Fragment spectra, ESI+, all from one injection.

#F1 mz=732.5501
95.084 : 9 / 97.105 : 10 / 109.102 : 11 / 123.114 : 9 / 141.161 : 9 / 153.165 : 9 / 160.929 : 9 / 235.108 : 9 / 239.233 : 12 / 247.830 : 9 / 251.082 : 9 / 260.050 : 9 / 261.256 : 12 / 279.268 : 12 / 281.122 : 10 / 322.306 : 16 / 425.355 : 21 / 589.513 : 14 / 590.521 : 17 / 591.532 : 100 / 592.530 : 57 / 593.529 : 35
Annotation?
phosphatidylethanolamine; PE 35:1; C40H78NO8P; [M+H]+. Only the total of carbons and double bonds is known. Elutes at 9.7 min.
Peaks:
  593.529: C34H74O5P+ (loss of C6H5NO3)
  592.530: C37H70NO4+ (loss of C3H9O4P)
  591.532: C38H71O4+ (loss of C2H8NO4P)
  279.268: C19H35O+
  261.256: C19H33+
  251.082: C13H16O3P+
  235.108: C10H20O4P+
  153.165: C11H21+
  109.102: C8H13+
  95.084: C7H11+

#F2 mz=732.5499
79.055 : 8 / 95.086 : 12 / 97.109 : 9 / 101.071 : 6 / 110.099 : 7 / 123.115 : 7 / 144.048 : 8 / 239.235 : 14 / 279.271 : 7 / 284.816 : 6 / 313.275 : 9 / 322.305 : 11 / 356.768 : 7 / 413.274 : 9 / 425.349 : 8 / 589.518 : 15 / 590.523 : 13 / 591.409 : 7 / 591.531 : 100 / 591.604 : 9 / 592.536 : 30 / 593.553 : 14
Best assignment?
PE 35:1, C40H78NO8P, [M+H]+; phosphatidylethanolamine by its class-specific fragments. Elutes at 9.8 min.
Peaks:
  593.553: C38H73O4+ (loss of C2H6NO4P)
  591.531: C38H71O4+ (loss of C2H8NO4P)
  591.409: C31H60O8P+ (loss of C9H19N)
  590.523: C34H73NO4P+ (loss of C6H6O4)
  589.518: C38H69O4+ (loss of C2H10NO4P)
  313.275: C19H37O3+
  279.271: C19H35O+
  239.235: C16H31O+
  123.115: C9H15+
  95.086: C7H11+
  79.055: C6H7+

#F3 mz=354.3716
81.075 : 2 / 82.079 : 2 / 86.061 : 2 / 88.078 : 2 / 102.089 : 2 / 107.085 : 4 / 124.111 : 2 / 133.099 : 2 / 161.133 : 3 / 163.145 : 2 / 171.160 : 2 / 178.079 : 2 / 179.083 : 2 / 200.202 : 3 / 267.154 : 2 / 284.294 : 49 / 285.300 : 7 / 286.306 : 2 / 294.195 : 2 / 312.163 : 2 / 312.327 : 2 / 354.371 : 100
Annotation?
C23H48NO+; most likely C23H47NO as [M+H]+. No structure assigned. Estimated probability 0.95. Elutes at 9.8 min.
Candidates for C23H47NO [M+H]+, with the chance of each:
  8% amylamine-C18:0, CCCCCCCCCCCCCCCCCC(=O)NCCCCC
  8% N-(3-methylbutyl)octadecanamide, CCCCCCCCCCCCCCCCCC(=O)NCCC(C)C
  3% N-undecyldodecanamide, CCCCCCCCCCCNC(=O)CCCCCCCCCCC
  81% other
Peaks:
  354.371: precursor
  312.327: C20H42NO+ (loss of C3H6)
  284.294: C18H38NO+ (loss of C5H10)
  200.202: C12H26NO+ (loss of C11H22)
  124.111: C8H14N+
  107.085: C8H11+
  86.061: C4H8NO+

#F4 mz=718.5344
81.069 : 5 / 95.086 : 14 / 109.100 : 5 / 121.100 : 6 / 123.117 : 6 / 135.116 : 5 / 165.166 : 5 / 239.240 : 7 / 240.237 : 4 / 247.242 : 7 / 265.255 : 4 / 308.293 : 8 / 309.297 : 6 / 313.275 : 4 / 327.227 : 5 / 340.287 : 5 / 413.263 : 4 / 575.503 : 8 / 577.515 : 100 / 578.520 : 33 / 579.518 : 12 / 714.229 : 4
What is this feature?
PE 34:1, C39H76NO8P, [M+H]+; phosphatidylethanolamine by its class-specific fragments. Sum composition; the individual chains are not resolved. Elutes at 9.8 min.
Peaks:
  575.503: C37H67O4+ (loss of C2H10NO4P)
  413.263: C19H42O7P+
  340.287: C20H38NO3+
  313.275: C19H37O3+
  308.293: C20H38NO+
  265.255: C18H33O+
  247.242: C18H31+
  165.166: C12H21+
  135.116: C10H15+
  123.117: C9H15+
  121.100: C9H13+
  109.100: C8H13+
  95.086: C7H11+
  81.069: C6H9+

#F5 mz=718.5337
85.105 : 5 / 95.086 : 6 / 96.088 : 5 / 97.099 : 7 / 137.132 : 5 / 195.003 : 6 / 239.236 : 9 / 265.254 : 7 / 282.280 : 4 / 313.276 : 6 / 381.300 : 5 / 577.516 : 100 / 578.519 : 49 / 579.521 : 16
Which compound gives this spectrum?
Lipid: PE 34:1 (C39H76NO8P, [M+H]+). Elutes at 9.9 min.
Peaks:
  577.516: C37H69O4+ (loss of C2H8NO4P)
  381.300: C23H41O4+
  313.276: C19H37O3+
  282.280: C18H36NO+
  265.254: C18H33O+
  239.236: C16H31O+
  195.003: C5H8O6P+
  137.132: C10H17+
  95.086: C7H11+

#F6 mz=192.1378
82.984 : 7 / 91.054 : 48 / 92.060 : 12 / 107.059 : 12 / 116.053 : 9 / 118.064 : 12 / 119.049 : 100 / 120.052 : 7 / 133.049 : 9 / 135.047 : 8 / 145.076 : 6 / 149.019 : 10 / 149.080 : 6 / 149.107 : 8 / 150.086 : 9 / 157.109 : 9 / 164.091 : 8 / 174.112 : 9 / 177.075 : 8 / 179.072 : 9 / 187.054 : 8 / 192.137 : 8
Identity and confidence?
C12H18NO+; most likely C12H17NO as [M+H]+. No structure assigned. Likely class: Benzene and substituted derivatives. Estimated probability 0.98. Elutes at 10.0 min.
Candidates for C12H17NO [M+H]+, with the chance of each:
  25% DEET, CCN(CC)C(=O)c1cccc(C)c1
  4% N,N-diethyl-2-methylbenzamide, CCN(CC)C(=O)c1ccccc1C
  71% other
Peaks:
  192.137: precursor
  119.049: C8H7O+ (loss of C4H11N)
  118.064: C8H8N+ (loss of C4H10O)
  91.054: C7H7+ (loss of C5H11NO)

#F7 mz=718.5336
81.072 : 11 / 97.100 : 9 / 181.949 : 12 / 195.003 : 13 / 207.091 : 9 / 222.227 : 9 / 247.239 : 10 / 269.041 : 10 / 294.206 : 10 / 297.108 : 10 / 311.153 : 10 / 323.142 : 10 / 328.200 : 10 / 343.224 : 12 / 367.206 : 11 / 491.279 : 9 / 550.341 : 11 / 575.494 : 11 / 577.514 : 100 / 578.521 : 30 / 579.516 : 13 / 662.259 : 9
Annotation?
Fragments are those of a phosphatidylethanolamine. Mass fits PE 34:1, C39H76NO8P, as [M+H]+. Elutes at 10.4 min.
Peaks:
  579.516: C33H72O5P+ (loss of C6H5NO3)
  491.279: C24H44O8P+
  294.206: C17H28NO3+
  195.003: C5H8O6P+
  181.949: C2HNO7P+
  97.100: C7H13+
  81.072: C6H9+

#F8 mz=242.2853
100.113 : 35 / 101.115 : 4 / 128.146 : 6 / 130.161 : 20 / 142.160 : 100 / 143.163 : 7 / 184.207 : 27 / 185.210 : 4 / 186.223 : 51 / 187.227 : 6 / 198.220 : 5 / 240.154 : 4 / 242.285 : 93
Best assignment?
C16H36N, seen as [M]+; assigned to Tetrabutylammonium, CCCC[N+](CCCC)(CCCC)CCCC. Likely class: Organonitrogen compounds. Estimated probability 0.94. Elutes at 14.0 min.
Candidates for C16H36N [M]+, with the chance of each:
  94% Tetrabutylammonium, CCCC[N+](CCCC)(CCCC)CCCC
  6% other
Peaks:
  242.285: precursor
  198.220: C13H28N+ (loss of C3H8)
  186.223: C12H28N+ (loss of C4H8)
  184.207: C12H26N+ (loss of C4H10)
  142.160: C9H20N+ (loss of C7H16)
  100.113: C6H14N+ (loss of C10H22)

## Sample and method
Source given for the study: environmental samples
Mass spectrometer: maXis
Preparation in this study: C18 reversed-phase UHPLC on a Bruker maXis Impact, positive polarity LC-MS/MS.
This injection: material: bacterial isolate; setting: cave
Project: Cave Bacteria Metabolic Profiling
MassIVE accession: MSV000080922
